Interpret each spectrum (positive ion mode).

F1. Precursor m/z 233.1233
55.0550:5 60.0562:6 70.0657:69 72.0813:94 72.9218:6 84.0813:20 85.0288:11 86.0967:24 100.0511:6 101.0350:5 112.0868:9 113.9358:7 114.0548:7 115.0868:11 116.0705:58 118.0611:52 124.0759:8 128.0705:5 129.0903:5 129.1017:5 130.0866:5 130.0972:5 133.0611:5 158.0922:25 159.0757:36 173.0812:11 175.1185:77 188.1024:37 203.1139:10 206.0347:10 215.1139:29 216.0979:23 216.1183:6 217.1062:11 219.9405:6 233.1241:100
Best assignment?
Likely formula C8H16N4O4 ([M+H]+, ion C8H17N4O4+). Class: Carboxylic acids and derivatives. (p = 0.92). Observed at 79 s.
Annotated peaks: 55.0550 C4H7+; 70.0657 C4H8N+; 72.0813 C4H10N+; 84.0813 C5H10N+; 85.0288 C4H5O2+; 86.0967 C5H12N+; 100.0511 C3H6N3O+; 101.0350 C3H5N2O2+; 112.0868 C5H10N3+; 114.0548 C5H8NO2+; 115.0868 C5H11N2O+; 116.0705 C5H10NO2+; 118.0611 C3H8N3O2+; 124.0759 C7H10NO+; 128.0705 C6H10NO2+; 129.1017 C6H13N2O+; 130.0866 C6H12NO2+; 130.0972 C5H12N3O+; 133.0611 C4H9N2O3+; 158.0922 C6H12N3O2+ loss of C2H5NO2; 159.0757 C6H11N2O3+ loss of C2H6N2O; 175.1185 C6H15N4O2+ loss of C2H2O2; 188.1024 C7H14N3O3+ loss of CH3NO; 203.1139 C7H15N4O3+ loss of CH2O; 215.1139 C8H15N4O3+ loss of H2O; 216.0979 C8H14N3O4+ loss of NH3; 233.1241 precursor

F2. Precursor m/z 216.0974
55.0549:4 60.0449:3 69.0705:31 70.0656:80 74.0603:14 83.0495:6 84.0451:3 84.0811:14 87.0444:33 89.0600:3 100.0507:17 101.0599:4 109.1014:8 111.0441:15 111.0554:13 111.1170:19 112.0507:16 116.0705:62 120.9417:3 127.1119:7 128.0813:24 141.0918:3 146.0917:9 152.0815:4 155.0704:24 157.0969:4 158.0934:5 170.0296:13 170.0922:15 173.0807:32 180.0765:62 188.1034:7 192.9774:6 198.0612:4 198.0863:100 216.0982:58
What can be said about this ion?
The ion is C8H14N3O4+. (p = 0.99). Observed at 80 s.
Annotated peaks: 55.0549 C4H7+; 69.0705 C5H9+; 70.0656 C4H8N+; 74.0603 C3H8NO+; 83.0495 C5H7O+; 84.0811 C5H10N+; 87.0444 C4H7O2+; 100.0507 C3H6N3O+; 111.0441 C6H7O2+; 111.0554 C5H7N2O+; 112.0507 C4H6N3O+; 116.0705 C5H10NO2+; 128.0813 C5H10N3O+ loss of C3H4O3; 146.0917 C5H12N3O2+ loss of C3H2O2; 152.0815 C7H10N3O+ loss of CH2O2 + H2O; 157.0969 C7H13N2O2+ loss of CHNO2; 170.0922 C7H12N3O2+ loss of CH2O2; 180.0765 C8H10N3O2+ loss of 2 H2O; 188.1034 C7H14N3O3+ loss of CO; 198.0863 C8H12N3O3+ loss of H2O; 216.0982 precursor

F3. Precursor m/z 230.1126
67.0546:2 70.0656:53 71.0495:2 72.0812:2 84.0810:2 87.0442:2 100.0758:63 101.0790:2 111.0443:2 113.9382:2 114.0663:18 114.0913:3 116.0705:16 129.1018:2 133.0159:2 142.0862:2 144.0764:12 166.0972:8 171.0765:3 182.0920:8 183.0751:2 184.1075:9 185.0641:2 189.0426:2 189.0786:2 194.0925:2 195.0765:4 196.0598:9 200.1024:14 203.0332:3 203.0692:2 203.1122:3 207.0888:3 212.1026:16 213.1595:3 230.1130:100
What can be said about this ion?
Likely formula C9H15N3O4 ([M+H]+, ion C9H16N3O4+). (p = 0.93). Observed at 81 s.
Annotated peaks: 70.0656 C4H8N+; 100.0758 C5H10NO+; 114.0663 C4H8N3O+; 114.0913 C6H12NO+; 116.0705 C5H10NO2+; 144.0764 C5H10N3O2+ loss of C4H6O2; 166.0972 C8H12N3O+ loss of CH2O2 + H2O; 171.0765 C7H11N2O3+ loss of C2H5NO; 182.0920 C8H12N3O2+ loss of CH4O2; 184.1075 C8H14N3O2+ loss of CH2O2; 195.0765 C9H11N2O3+ loss of H2O + NH3; 200.1024 C8H14N3O3+ loss of CH2O; 212.1026 C9H14N3O3+ loss of H2O; 230.1130 precursor

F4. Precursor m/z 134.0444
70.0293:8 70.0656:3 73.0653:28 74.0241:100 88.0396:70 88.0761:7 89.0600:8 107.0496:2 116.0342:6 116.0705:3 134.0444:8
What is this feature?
The ion is C4H8NO4+. Class: Carboxylic acids and derivatives. (p = 1.00). Observed at 86 s.
Annotated peaks: 70.0293 C3H4NO+ loss of CH2O2 + H2O; 74.0241 C2H4NO2+ loss of C2H4O2; 88.0396 C3H6NO2+ loss of CH2O2; 116.0342 C4H6NO3+ loss of H2O; 134.0444 precursor

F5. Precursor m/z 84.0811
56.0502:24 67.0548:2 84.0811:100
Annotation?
The ion is C5H10N+. (p = 0.91). Observed at 86 s.
Annotated peaks: 56.0502 C3H6N+ loss of C2H4; 67.0548 C5H7+ loss of NH3; 84.0811 precursor
Structure candidates for C5H9N [M+H]+, most likely first: Pentanenitrile, CCCCC#N, p=0.29; 2-methyl-3-methylideneazetidine, C=C1CNC1C, p=0.04; other, p=0.67

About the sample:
Organisms in the study include: Bacteria, Fungi
MS platform: Q Exactive Plus
Study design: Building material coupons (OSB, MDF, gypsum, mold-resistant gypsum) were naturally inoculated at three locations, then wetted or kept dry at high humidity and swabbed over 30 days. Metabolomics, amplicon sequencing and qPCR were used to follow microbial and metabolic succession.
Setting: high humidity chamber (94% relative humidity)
Material: building material coupon swab
Study: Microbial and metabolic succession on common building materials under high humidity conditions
Keywords: metabolomics, built environment
